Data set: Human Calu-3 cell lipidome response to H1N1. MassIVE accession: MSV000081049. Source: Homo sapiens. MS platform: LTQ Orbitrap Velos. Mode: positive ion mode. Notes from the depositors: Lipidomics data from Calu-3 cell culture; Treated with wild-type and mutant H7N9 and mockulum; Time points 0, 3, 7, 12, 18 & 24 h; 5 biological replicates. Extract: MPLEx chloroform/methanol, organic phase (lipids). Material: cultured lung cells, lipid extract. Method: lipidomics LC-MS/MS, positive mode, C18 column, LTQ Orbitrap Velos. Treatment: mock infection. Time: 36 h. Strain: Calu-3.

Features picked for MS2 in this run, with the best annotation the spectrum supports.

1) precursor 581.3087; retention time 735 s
30-100%: m/z 339.289 [C21H39O3+] 155.010 [C3H8O5P+] 243.026 [C6H12O8P+] 98.984 [H4O4P+]
10-30%: m/z 95.086 [C7H11+] 375.148 265.254 435.273 [C25H39O6+]
0-10%: m/z 179.048 109.028 [C6H5O2+] 109.101 [C8H13+] 525.142 509.273 121.101 [C9H13+]
-> Ion C27H50O11P+, likely [M+H-H2O]+ of C27H51O12P; structure open. Class: Glycerophospholipids.

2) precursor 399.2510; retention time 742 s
30-100%: m/z 199.073 [C6H16O5P+]
10-30%: m/z 143.010 [C2H8O5P+] 299.161 [C12H28O6P+] 101.096
0-10%: m/z 98.984 125.000 [C2H6O4P+] 111.044 129.055 243.099 [C8H20O6P+] 296.295 101.060 343.130 225.088 [C8H18O5P+] 193.101
-> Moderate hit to Tri(butoxyethyl)phosphate, CCCCOCCOP(=O)(OCCOCCCC)OCCOCCCC; C18H39O7P as [M+H]+. The formula is firmer than the structure.

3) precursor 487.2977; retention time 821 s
30-100%: m/z 375.172 [C21H28O4P+]
10-30%: m/z 319.109 [C17H20O4P+] 431.234 [C25H36O4P+ (C4H8 lost)]
0-10%: m/z 263.046
-> Ion C29H44O4P+, likely [M+H]+ of C29H43O4P; structure open. Class: Organic phosphoric acids and derivatives.
Ranked candidates for C29H43O4P [M+H]+: CC(C)(C)c1cc2c(c(C(C)(C)C)c1)OP(=O)(O)Oc1c(cc(C(C)(C)C)cc1C(C)(C)C)C2 (0.48); CC(C)(C)c1ccc2c(C(C)(C)C)c1Cc1c(C(C)(C)C)ccc(c1C(C)(C)C)OP(=O)(O)O2 (0.04); COP1(=O)Oc2c(cc(C(C)(C)C)cc2C(C)(C)C)-c2cc(C(C)(C)C)cc(C(C)(C)C)c2O1 (0.04); CC(C)(C)c1cc2c(c(C(C)(C)C)c1)Cc1c(cc(C(C)(C)C)cc1C(C)(C)C)OP(=O)(O)O2 (0.04); other (0.40)

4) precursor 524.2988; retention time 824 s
30-100%: m/z 339.289 [C21H39O3+] 106.050 [C3H8NO3+]
10-30%: m/z 155.011 [C3H8O5P+]
0-10%: m/z 423.133 479.195 265.253 [C18H33O+] 193.062 [C7H14O4P+] 352.284 [C21H38NO3+] 283.109 [C14H20O4P+] 163.052 173.021 179.047 375.159 339.180
-> [M+H]+ of LPS 18:1, C24H46NO9P.

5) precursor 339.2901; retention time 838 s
30-100%: m/z 339.289 [C21H39O3+ (precursor)]
10-30%: m/z 95.086 [C7H11+] 121.101 [C9H13+] 97.101 [C7H13+] 109.101 [C8H13+] 135.117 [C10H15+]
0-10%: m/z 149.132 [C11H17+] 107.086 [C8H11+] 111.117 [C8H15+] 93.070 [C7H9+] 123.117 [C9H15+] 265.252 [C18H33O+ (C3H6O2 lost)] 247.242 [C18H31+ (C3H8O3 lost)] 111.081 [C7H11O+]
-> Ion formula C21H39O3+; adduct and structure open.

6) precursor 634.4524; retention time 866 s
30-100%: m/z 133.086 [C6H13O3+] 291.232 [C19H31O2+] 247.206 [C17H27O+]
10-30%: m/z 165.091 [C10H13O2+] 177.112 [C8H17O4+] 121.065 [C8H9O+] 147.080 [C10H11O+] 209.117 [C12H17O3+]
0-10%: m/z 149.096 [C10H13O+] 131.070 [C6H11O3+] 273.221 [C19H29O+] 191.106 [C12H15O2+] 193.122 335.257
-> [M+NH4]+ of C33H60O10: Nonoxynol-9, CCCCCCCCCc1ccc(OCCOCCOCCOCCOCCOCCOCCOCCOCCO)cc1, or an isomer much like it. Class: Phenol ethers.
Ranked candidates for C33H60O10 [M+NH4]+: Nonoxynol-9, CCCCCCCCCc1ccc(OCCOCCOCCOCCOCCOCCOCCOCCOCCO)cc1 (0.34); CCC(C)CC(C)(CC)c1ccc(OCCOCCOCCOCCOCCOCCOCCOCCOCCO)cc1 (0.06); CCC(C)CCC(CC)c1ccc(OCCOCCOCCOCCOCCOCCOCCOCCOCCO)cc1 (0.05); CCCCCCC(C)(C)c1ccc(OCCOCCOCCOCCOCCOCCOCCOCCOCCO)cc1 (0.04); other (0.51)

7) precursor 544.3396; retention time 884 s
30-100%: m/z 184.073 [C5H15NO4P+] 104.107 [C5H14NO+]
10-30%: m/z 185.077 105.110
0-10%: m/z 527.332 125.000 258.110
-> [M+H]+ of LPC 20:4, C28H50NO7P (rule-based lipid annotation).

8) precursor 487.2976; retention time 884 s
30-100%: m/z 375.172 [C21H28O4P+]
10-30%: m/z 319.109 [C17H20O4P+] 431.234 [C25H36O4P+ (C4H8 lost)]
0-10%: m/z 263.046
-> Ion C29H44O4P+, likely [M+H]+ of C29H43O4P; structure open. Class: Organic phosphoric acids and derivatives.
Ranked candidates for C29H43O4P [M+H]+: CC(C)(C)c1cc2c(c(C(C)(C)C)c1)OP(=O)(O)Oc1c(cc(C(C)(C)C)cc1C(C)(C)C)C2 (0.48); CC(C)(C)c1ccc2c(C(C)(C)C)c1Cc1c(C(C)(C)C)ccc(c1C(C)(C)C)OP(=O)(O)O2 (0.04); COP1(=O)Oc2c(cc(C(C)(C)C)cc2C(C)(C)C)-c2cc(C(C)(C)C)cc(C(C)(C)C)c2O1 (0.04); CC(C)(C)c1cc2c(c(C(C)(C)C)c1)Cc1c(cc(C(C)(C)C)cc1C(C)(C)C)OP(=O)(O)O2 (0.04); other (0.40)

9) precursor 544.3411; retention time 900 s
30-100%: m/z 184.073 [C5H15NO4P+] 104.107 [C5H14NO+]
10-30%: m/z 544.339 [C28H51NO7P+ (precursor)]
0-10%: m/z 485.254 526.329 [C28H49NO6P+ (H2O lost)] 484.252 258.110 125.000 105.110 146.982
-> lysophosphatidylcholine; LPC 20:4; C28H50NO7P; [M+H]+.

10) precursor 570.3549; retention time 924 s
30-100%: m/z 184.073 [C5H15NO4P+] 104.107 [C5H14NO+]
10-30%: m/z 570.354 [C30H53NO7P+ (precursor)]
0-10%: m/z 552.344 [C30H51NO6P+ (H2O lost)] 258.110 125.000 133.086 387.289
-> LPC 22:5, C30H52NO7P, [M+H]+; lysophosphatidylcholine by its class-specific fragments. Double-bond position and branching are not determined.

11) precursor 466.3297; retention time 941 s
30-100%: m/z 466.329 [C23H49NO6P+ (precursor)] 104.107 [C5H14NO+] 184.073 [C5H15NO4P+] 240.099 [C8H19NO5P+]
10-30%: m/z 181.026 [C5H10O5P+] 325.274 [C20H37O3+] 125.000 [C2H6O4P+]
0-10%: m/z 95.086 185.077 97.101 121.101 166.063 111.117 135.117
-> Ion C23H49NO6P+, likely [M+H]+ of C23H48NO6P; structure open. Class: Glycerophospholipids.

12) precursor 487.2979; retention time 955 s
30-100%: m/z 375.171 [C21H28O4P+]
10-30%: m/z 319.109 [C17H20O4P+] 431.233 [C25H36O4P+ (C4H8 lost)]
0-10%: m/z 281.129 146.982
-> Ion C29H44O4P+, likely [M+H]+ of C29H43O4P; structure open. Class: Organic phosphoric acids and derivatives.
Ranked candidates for C29H43O4P [M+H]+: CC(C)(C)c1cc2c(c(C(C)(C)C)c1)OP(=O)(O)Oc1c(cc(C(C)(C)C)cc1C(C)(C)C)C2 (0.47); CC(C)(C)c1ccc2c(C(C)(C)C)c1Cc1c(C(C)(C)C)ccc(c1C(C)(C)C)OP(=O)(O)O2 (0.04); COP1(=O)Oc2c(cc(C(C)(C)C)cc2C(C)(C)C)-c2cc(C(C)(C)C)cc(C(C)(C)C)c2O1 (0.04); CC(C)(C)c1cc2c(c(C(C)(C)C)c1)Cc1c(cc(C(C)(C)C)cc1C(C)(C)C)OP(=O)(O)O2 (0.04); other (0.41)

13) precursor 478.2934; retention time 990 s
30-100%: m/z 337.274 [C21H37O3+] 419.255 [C21H40O6P+ (C2H5NO lost)]
10-30%: m/z 163.015 [C5H8O4P+] 104.107 [C5H14NO+] 184.073 [C5H15NO4P+] 181.026 [C5H10O5P+] 125.000 [C2H6O4P+]
0-10%: m/z 306.279 [C20H36NO+] 240.099 [C8H19NO5P+] 95.086 [C7H11+] 109.101 [C8H13+] 245.225 [C18H29+] 155.010 263.236
-> Ion formula C23H45NO7P+; adduct and structure open. Class: Glycerophospholipids.

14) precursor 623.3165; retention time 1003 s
30-100%: m/z 283.019 [C6H13NaO9P+] 341.305 [C21H41O3+] 623.312 [C27H53NaO12P+ (precursor)] 443.253 [C21H41NaO6P+]
10-30%: m/z 265.008 [C6H11NaO8P+] 357.042 461.263 [C21H43NaO7P+]
0-10%: m/z 301.016 203.052 [C6H12NaO6+] 176.992 [C3H7NaO5P+] 605.305 [C27H51NaO11P+ (H2O lost)] 381.297 184.073 279.011
-> [M+Na]+ of LPI 18:0, C27H53O12P.

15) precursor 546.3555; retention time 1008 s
30-100%: m/z 184.073 [C5H15NO4P+] 104.107 [C5H14NO+]
10-30%: m/z 185.077
0-10%: m/z 105.110 529.348 258.110 125.000 364.293 460.252
-> Level 3: LPC 20:3 | C28H52NO7P | [M+H]+.

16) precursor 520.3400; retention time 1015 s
30-100%: m/z 184.073 [C5H15NO4P+] 104.107 [C5H14NO+] 520.339 [C26H51NO7P+ (precursor)]
10-30%: m/z 502.329 [C26H49NO6P+ (H2O lost)]
0-10%: m/z 461.254 258.110 337.274
-> Level 3: LPC 18:2 | C26H50NO7P | [M+H]+.

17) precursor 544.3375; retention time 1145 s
30-100%: m/z 485.263 [C23H43NaO7P+ (C3H9N lost)] 104.107 [C5H14NO+]
10-30%: m/z 146.982 [C2H5NaO4P+]
0-10%: m/z 544.336 [C26H52NNaO7P+ (precursor)] 339.289 [C21H39O3+] 441.238 [C21H39NaO6P+]
-> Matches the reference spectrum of LPC 18:1: C26H52NO7P, ion [M+Na]+. Class: lysophosphatidylcholine.

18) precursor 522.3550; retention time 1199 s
30-100%: m/z 184.073 [C5H15NO4P+] 104.107 [C5H14NO+]
10-30%: m/z 522.355 [C26H53NO7P+ (precursor)]
0-10%: m/z 504.344 [C26H51NO6P+ (H2O lost)] 339.289 258.110 125.000
-> Lipid: LPC 18:1 (C26H52NO7P, [M+H]+).

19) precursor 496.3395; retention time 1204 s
30-100%: m/z 184.073 [C5H15NO4P+] 104.107 [C5H14NO+]
10-30%: m/z 496.340 [C24H51NO7P+ (precursor)]
0-10%: m/z 478.329 [C24H49NO6P+ (H2O lost)] 313.273 258.110 125.000
-> Fragments are those of a lysophosphatidylcholine. Mass fits LPC 16:0, C24H50NO7P, as [M+H]+.

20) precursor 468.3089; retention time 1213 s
30-100%: m/z 327.289 [C20H39O3+]
10-30%: m/z 184.073 [C5H15NO4P+] 296.295 [C19H38NO+]
0-10%: m/z 104.107 [C5H14NO+] 95.086 [C7H11+] 322.310 [C21H40NO+] 155.011 [C3H8O5P+] 109.101 271.263 97.101 123.117 173.020 111.117 253.252
-> Ion formula C22H47NO7P+; adduct and structure open.

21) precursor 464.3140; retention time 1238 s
30-100%: m/z 292.300 [C20H38N+] 310.310 [C20H40NO+]
10-30%: m/z 464.313 [C23H47NO6P+ (precursor)] 446.302 [C23H45NO5P+ (H2O lost)] 390.277 [C20H41NO4P+ (C3H6O2 lost)]
0-10%: m/z 155.010 [C3H8O5P+] 142.026 173.021 98.984 95.086 198.052 109.101
-> [M+H]+ of LPE O-18:2, C23H46NO6P.

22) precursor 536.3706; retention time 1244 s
30-100%: m/z 184.073 [C5H15NO4P+] 104.107 [C5H14NO+]
10-30%: m/z 536.371 [C27H55NO7P+ (precursor)]
0-10%: m/z 518.359 [C27H53NO6P+ (H2O lost)] 299.061 258.110 353.306 281.050 149.045 125.000 459.287 415.036
-> Lipid: LPC 19:1 (C27H54NO7P, [M+H]+).

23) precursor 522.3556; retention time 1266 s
30-100%: m/z 184.073 [C5H15NO4P+] 104.107 [C5H14NO+]
10-30%: m/z 522.355 [C26H53NO7P+ (precursor)]
0-10%: m/z 504.344 [C26H51NO6P+ (H2O lost)] 339.290 258.110 125.000
-> lysophosphatidylcholine; LPC 18:1; C26H52NO7P; [M+H]+. The chain is known only by its carbons and double bonds.

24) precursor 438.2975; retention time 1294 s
30-100%: m/z 266.284 [C18H36N+] 438.298 [C21H45NO6P+ (precursor)] 284.295 [C18H38NO+] 420.287 [C21H43NO5P+ (H2O lost)]
10-30%: m/z 364.261 [C18H39NO4P+ (C3H6O2 lost)]
0-10%: m/z 155.010 [C3H8O5P+] 382.165 142.026 [C2H9NO4P+]
-> C21H44NO6P, seen as [M+H]+: LPE O-16:1. Compound class: ether lysophosphatidylethanolamine.

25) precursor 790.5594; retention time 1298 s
30-100%: m/z 184.073 [C5H15NO4P+]
10-30%: m/z 185.077
0-10%: m/z 525.162 605.540 221.046 540.722 283.708 526.162 635.796 145.126 718.024 652.385 742.831 377.786
-> Ion formula C42H81NO10P+; adduct and structure open. Class: Glycerophospholipids.

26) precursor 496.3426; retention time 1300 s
30-100%: m/z 184.073 [C5H15NO4P+] 104.107 [C5H14NO+]
0-10%: m/z 478.328 [C24H49NO6P+ (H2O lost)] 133.086 125.000 313.273 258.110 435.224
-> Level 3: LPC 16:0 | C24H50NO7P | [M+H]+.

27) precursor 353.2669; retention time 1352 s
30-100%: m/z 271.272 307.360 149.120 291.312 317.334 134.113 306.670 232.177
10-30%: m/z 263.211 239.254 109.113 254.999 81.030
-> No confident match or formula.

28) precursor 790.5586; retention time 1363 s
30-100%: m/z 184.073 [C5H15NO4P+]
10-30%: m/z 345.065 185.077
0-10%: m/z 262.879 595.968 358.789 564.955 595.847 175.127 340.311 100.889 547.801 200.163 461.509 [C33H65+]
-> Ion formula C42H81NO10P+; adduct and structure open. Class: Glycerophospholipids.

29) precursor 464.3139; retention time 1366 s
30-100%: m/z 292.299 [C20H38N+] 310.310 [C20H40NO+] 155.010 [C3H8O5P+] 464.312 [C23H47NO6P+ (precursor)]
10-30%: m/z 446.302 [C23H45NO5P+ (H2O lost)] 390.277 [C20H41NO4P+ (C3H6O2 lost)] 341.303
0-10%: m/z 267.268 421.269 95.086 [C7H11+] 98.985 [H4O4P+] 109.101 [C8H13+] 97.101 [C7H13+] 111.117 [C8H15+]
-> C23H46NO6P, [M+H]+: LPE O-18:2 or an isomer (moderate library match). Compound class: ether lysophosphatidylethanolamine.

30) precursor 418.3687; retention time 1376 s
30-100%: m/z 400.357 [C27H46NO+ (H2O lost)] 383.330 [C27H43O+ (H2O + NH3 lost)] 418.367 [C27H48NO2+ (precursor)] 365.319 [C27H41+ (2 H2O + NH3 lost)]
10-30%: m/z 271.206 127.112 [C8H15O+] 161.133 [C12H17+] 111.117 [C8H15+] 133.101 [C10H13+] 147.117 [C11H15+] 135.117 [C10H15+]
0-10%: m/z 95.086 [C7H11+] 117.070 [C9H9+] 109.101 [C8H13+]
-> Ion formula C27H48NO2+; adduct and structure open.

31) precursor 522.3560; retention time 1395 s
30-100%: m/z 184.073 [C5H15NO4P+] 104.107 [C5H14NO+]
0-10%: m/z 504.344 [C26H51NO6P+ (H2O lost)] 339.289 258.110 125.000
-> Level 3: LPC 18:1 | C26H52NO7P | [M+H]+.

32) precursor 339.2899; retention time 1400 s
30-100%: m/z 339.289 [C21H39O3+ (precursor)]
10-30%: m/z 265.252 [C18H33O+ (C3H6O2 lost)] 95.086 [C7H11+] 135.117 [C10H15+] 121.101 [C9H13+] 97.101 [C7H13+] 109.101 [C8H13+]
0-10%: m/z 247.242 [C18H31+ (C3H8O3 lost)] 149.132 [C11H17+] 111.117 [C8H15+] 123.117 [C9H15+] 107.086 [C8H11+] 163.148 [C12H19+] 315.238
-> Ion formula C21H39O3+; adduct and structure open.

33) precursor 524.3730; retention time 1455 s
30-100%: m/z 184.073 [C5H15NO4P+] 104.107 [C5H14NO+] 524.369 [C26H55NO7P+ (precursor)]
10-30%: m/z 506.360 [C26H53NO6P+ (H2O lost)]
0-10%: m/z 258.110 341.305 185.077 339.289 186.078 106.050
-> Fragments are those of a lysophosphatidylcholine. Mass fits LPC 18:0, C26H54NO7P, as [M+H]+.
